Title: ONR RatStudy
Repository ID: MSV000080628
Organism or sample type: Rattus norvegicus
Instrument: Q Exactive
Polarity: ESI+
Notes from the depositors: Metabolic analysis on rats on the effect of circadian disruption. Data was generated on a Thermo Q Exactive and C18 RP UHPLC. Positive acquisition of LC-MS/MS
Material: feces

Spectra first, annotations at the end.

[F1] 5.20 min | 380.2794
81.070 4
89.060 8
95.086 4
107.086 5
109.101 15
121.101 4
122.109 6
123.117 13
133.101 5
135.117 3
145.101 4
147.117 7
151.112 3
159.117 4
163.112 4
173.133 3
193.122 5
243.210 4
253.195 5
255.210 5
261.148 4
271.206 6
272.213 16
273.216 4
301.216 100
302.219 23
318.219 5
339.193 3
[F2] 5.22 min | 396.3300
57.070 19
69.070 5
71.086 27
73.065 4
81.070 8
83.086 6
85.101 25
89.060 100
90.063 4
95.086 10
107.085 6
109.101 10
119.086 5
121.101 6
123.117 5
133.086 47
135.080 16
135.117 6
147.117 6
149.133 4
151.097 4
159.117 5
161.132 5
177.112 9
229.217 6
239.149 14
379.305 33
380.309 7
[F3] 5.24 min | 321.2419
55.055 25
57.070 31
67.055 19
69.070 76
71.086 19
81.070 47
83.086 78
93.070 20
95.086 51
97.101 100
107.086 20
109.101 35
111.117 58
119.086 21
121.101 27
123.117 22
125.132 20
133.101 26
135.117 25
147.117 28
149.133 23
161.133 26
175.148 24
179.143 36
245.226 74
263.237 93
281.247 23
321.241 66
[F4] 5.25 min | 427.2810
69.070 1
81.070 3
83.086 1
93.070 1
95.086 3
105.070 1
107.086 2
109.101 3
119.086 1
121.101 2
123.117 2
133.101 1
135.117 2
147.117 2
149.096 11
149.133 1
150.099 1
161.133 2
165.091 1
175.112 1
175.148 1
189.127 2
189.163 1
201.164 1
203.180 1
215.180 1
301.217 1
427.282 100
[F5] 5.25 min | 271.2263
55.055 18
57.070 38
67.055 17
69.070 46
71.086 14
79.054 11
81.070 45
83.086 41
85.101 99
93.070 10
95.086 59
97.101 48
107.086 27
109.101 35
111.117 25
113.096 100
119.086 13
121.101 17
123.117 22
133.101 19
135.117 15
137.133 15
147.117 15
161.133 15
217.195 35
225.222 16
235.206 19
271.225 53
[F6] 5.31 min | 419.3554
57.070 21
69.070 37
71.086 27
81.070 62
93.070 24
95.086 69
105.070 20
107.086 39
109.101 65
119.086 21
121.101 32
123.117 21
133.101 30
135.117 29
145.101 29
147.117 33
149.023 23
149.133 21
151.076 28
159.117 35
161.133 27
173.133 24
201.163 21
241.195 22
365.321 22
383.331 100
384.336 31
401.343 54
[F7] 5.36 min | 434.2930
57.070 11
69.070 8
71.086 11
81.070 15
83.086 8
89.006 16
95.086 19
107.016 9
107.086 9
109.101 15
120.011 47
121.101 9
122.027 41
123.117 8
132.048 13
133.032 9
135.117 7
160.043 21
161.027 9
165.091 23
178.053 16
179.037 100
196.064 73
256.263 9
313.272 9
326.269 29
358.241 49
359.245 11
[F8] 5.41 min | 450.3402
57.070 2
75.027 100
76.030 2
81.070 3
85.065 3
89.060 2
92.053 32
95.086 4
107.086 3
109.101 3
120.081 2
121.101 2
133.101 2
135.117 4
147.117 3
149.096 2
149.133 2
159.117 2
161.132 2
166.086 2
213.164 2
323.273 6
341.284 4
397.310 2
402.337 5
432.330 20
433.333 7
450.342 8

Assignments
F1 (380.2794): The ion is C22H38NO4+.
Peak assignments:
- m/z 95.086 C7H11+
- m/z 107.086 C8H11+
- m/z 109.101 C8H13+
- m/z 121.101 C9H13+
- m/z 123.117 C9H15+
- m/z 133.101 C10H13+
- m/z 147.117 C11H15+
- m/z 193.122 C12H17O2+
- m/z 243.210 C18H27+
- m/z 253.195 C19H25+
- m/z 255.210 C19H27+
- m/z 271.206 C19H27O+
- m/z 272.213 C19H28O+•
- m/z 301.216 C20H29O2+ (C2H9NO2 lost)
F2 (396.3300): Likely formula C20H42O6 ([M+NH4]+, ion C20H46NO6+). Likely class: Organooxygen compounds.
Peak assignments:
- m/z 57.070 C4H9+
- m/z 69.070 C5H9+
- m/z 71.086 C5H11+
- m/z 73.065 C4H9O+
- m/z 81.070 C6H9+
- m/z 83.086 C6H11+
- m/z 85.101 C6H13+
- m/z 89.060 C4H9O2+
- m/z 95.086 C7H11+
- m/z 107.085 C8H11+
- m/z 109.101 C8H13+
- m/z 119.086 C9H11+
- m/z 121.101 C9H13+
- m/z 123.117 C9H15+
- m/z 133.086 C6H13O3+
- m/z 135.080 C9H11O+
- m/z 135.117 C10H15+
- m/z 147.117 C11H15+
- m/z 159.117 C12H15+
- m/z 161.132 C12H17+
- m/z 177.112 C8H17O4+
- m/z 239.149 C10H23O6+
- m/z 379.305 C20H43O6+ (NH3 lost)
Possible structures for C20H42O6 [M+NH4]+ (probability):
- 52% 2-[2-[2-[2-(2-decoxyethoxy)ethoxy]ethoxy]ethoxy]ethanol, CCCCCCCCCCOCCOCCOCCOCCOCCO
- 6% CCCCC(C)CCCCOCCOCCOCCOCCOCCO
- 5% CCCCCCC(C)CCOCCOCCOCCOCCOCCO
- 4% CC(C)CCCCCCCOCCOCCOCCOCCOCCO
- 4% CCCCCC(C)CCCOCCOCCOCCOCCOCCO
- 29% other
F3 (321.2419): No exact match. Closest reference: bempedoic acid, CC(C)(CCCCCC(O)CCCCCC(C)(C)C(=O)O)C(=O)O ([M+H-2H2O]+ 309.2424), shifted by +12.0000 (+C). That gives C20H33O3+. The scaffold is a hypothesis.
Peak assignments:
- m/z 55.055 C4H7+
- m/z 57.070 C4H9+
- m/z 67.055 C5H7+
- m/z 69.070 C5H9+
- m/z 81.070 C6H9+
- m/z 83.086 C6H11+
- m/z 93.070 C7H9+
- m/z 95.086 C7H11+
- m/z 97.101 C7H13+
- m/z 107.086 C8H11+
- m/z 109.101 C8H13+
- m/z 111.117 C8H15+
- m/z 119.086 C9H11+
- m/z 121.101 C9H13+
- m/z 123.117 C9H15+
- m/z 125.132 C9H17+
- m/z 133.101 C10H13+
- m/z 135.117 C10H15+
- m/z 147.117 C11H15+
- m/z 149.133 C11H17+
- m/z 161.133 C12H17+
- m/z 175.148 C13H19+
- m/z 245.226 C18H29+ (C2H4O3 lost)
- m/z 263.237 C18H31O+ (C2H2O2 lost)
- m/z 321.241 C20H33O3+ precursor
F4 (427.2810): Likely formula C25H40O4 ([M+Na]+, ion C25H40NaO4+).
Peak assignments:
- m/z 69.070 C5H9+
- m/z 81.070 C6H9+
- m/z 83.086 C6H11+
- m/z 93.070 C7H9+
- m/z 95.086 C7H11+
- m/z 105.070 C8H9+
- m/z 107.086 C8H11+
- m/z 109.101 C8H13+
- m/z 119.086 C9H11+
- m/z 121.101 C9H13+
- m/z 123.117 C9H15+
- m/z 133.101 C10H13+
- m/z 135.117 C10H15+
- m/z 147.117 C11H15+
- m/z 149.096 C10H13O+
- m/z 149.133 C11H17+
- m/z 161.133 C12H17+
- m/z 165.091 C10H13O2+
- m/z 175.112 C12H15O+
- m/z 175.148 C13H19+
- m/z 189.127 C13H17O+
- m/z 189.163 C14H21+
- m/z 201.164 C15H21+
- m/z 203.180 C15H23+
- m/z 215.180 C16H23+
- m/z 301.217 C20H29O2+
- m/z 427.282 C25H40NaO4+ precursor
F5 (271.2263): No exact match. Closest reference: 9,10-Dihydroxystearic acid, CCCCCCCCC(O)C(O)CCCCCCCC(=O)O ([M+H-H2O]+ 299.2581), shifted by -28.0313 (-C2H4). Ion formula C16H31O3+. The link is tentative.
Peak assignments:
- m/z 55.055 C4H7+
- m/z 57.070 C4H9+
- m/z 67.055 C5H7+
- m/z 69.070 C5H9+
- m/z 71.086 C5H11+
- m/z 81.070 C6H9+
- m/z 83.086 C6H11+
- m/z 85.101 C6H13+
- m/z 95.086 C7H11+
- m/z 97.101 C7H13+
- m/z 109.101 C8H13+
- m/z 111.117 C8H15+
- m/z 113.096 C7H13O+
- m/z 119.086 C9H11+
- m/z 123.117 C9H15+
- m/z 133.101 C10H13+
- m/z 147.117 C11H15+
- m/z 217.195 C16H25+ (3 H2O lost)
- m/z 225.222 C15H29O+ (CH2O2 lost)
- m/z 235.206 C16H27O+ (2 H2O lost)
- m/z 271.225 C16H31O3+ precursor
F6 (419.3554): The ion is C27H47O3+. Confidence 1.00.
Peak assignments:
- m/z 57.070 C4H9+
- m/z 69.070 C5H9+
- m/z 71.086 C5H11+
- m/z 81.070 C6H9+
- m/z 93.070 C7H9+
- m/z 95.086 C7H11+
- m/z 105.070 C8H9+
- m/z 107.086 C8H11+
- m/z 109.101 C8H13+
- m/z 119.086 C9H11+
- m/z 121.101 C9H13+
- m/z 123.117 C9H15+
- m/z 133.101 C10H13+
- m/z 135.117 C10H15+
- m/z 145.101 C11H13+
- m/z 147.117 C11H15+
- m/z 149.133 C11H17+
- m/z 151.076 C9H11O2+
- m/z 159.117 C12H15+
- m/z 161.133 C12H17+
- m/z 173.133 C13H17+
- m/z 201.163 C15H21+
- m/z 365.321 C27H41+ (3 H2O lost)
- m/z 383.331 C27H43O+ (2 H2O lost)
- m/z 401.343 C27H45O2+ (H2O lost)
F7 (434.2930): Likely formula C22H43NO5S ([M+H]+, ion C22H44NO5S+). Confidence 0.98.
Peak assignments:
- m/z 57.070 C4H9+
- m/z 69.070 C5H9+
- m/z 71.086 C5H11+
- m/z 81.070 C6H9+
- m/z 83.086 C6H11+
- m/z 89.006 C3H5OS+
- m/z 95.086 C7H11+
- m/z 107.016 C3H7O2S+
- m/z 107.086 C8H11+
- m/z 109.101 C8H13+
- m/z 120.011 C3H6NO2S+
- m/z 121.101 C9H13+
- m/z 122.027 C3H8NO2S+
- m/z 123.117 C9H15+
- m/z 132.048 C5H10NOS+
- m/z 133.032 C5H9O2S+
- m/z 135.117 C10H15+
- m/z 160.043 C6H10NO2S+
- m/z 161.027 C6H9O3S+
- m/z 165.091 C10H13O2+
- m/z 178.053 C6H12NO3S+
- m/z 179.037 C6H11O4S+
- m/z 196.064 C6H14NO4S+
- m/z 256.263 C16H34NO+
- m/z 313.272 C19H37O3+
- m/z 326.269 C19H36NO3+
- m/z 358.241 C19H36NO3S+ (C3H8O2 lost)
Possible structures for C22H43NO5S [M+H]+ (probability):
- 50% CCCCCCCCCCCCCCCC(=O)NC(CSCC(O)CO)C(=O)O
- 9% CCCCCCCCCCCCCCCC(=O)NC(CSC(CO)CO)C(=O)O
- 41% other
F8 (450.3402): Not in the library, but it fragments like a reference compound (CSCCCNC(=O)CCC(C)C1CCC2C3CCC4CC(O)CCC4(C)C3CCC12C) offset by -14.0157 = -CH2. Likely C27H47NO2S, observed as [M+H]+. The formula is firmer than the structure.
Peak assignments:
- m/z 75.027 C3H7S+
- m/z 81.070 C6H9+
- m/z 85.065 C5H9O+
- m/z 92.053 C3H10NS+
- m/z 95.086 C7H11+
- m/z 107.086 C8H11+
- m/z 109.101 C8H13+
- m/z 121.101 C9H13+
- m/z 133.101 C10H13+
- m/z 135.117 C10H15+
- m/z 147.117 C11H15+
- m/z 149.133 C11H17+
- m/z 159.117 C12H15+
- m/z 161.132 C12H17+
- m/z 213.164 C16H21+
- m/z 323.273 C24H35+
- m/z 341.284 C24H37O+
- m/z 402.337 C26H44NO2+ (CH4S lost)
- m/z 450.342 C27H48NO2S+ precursor
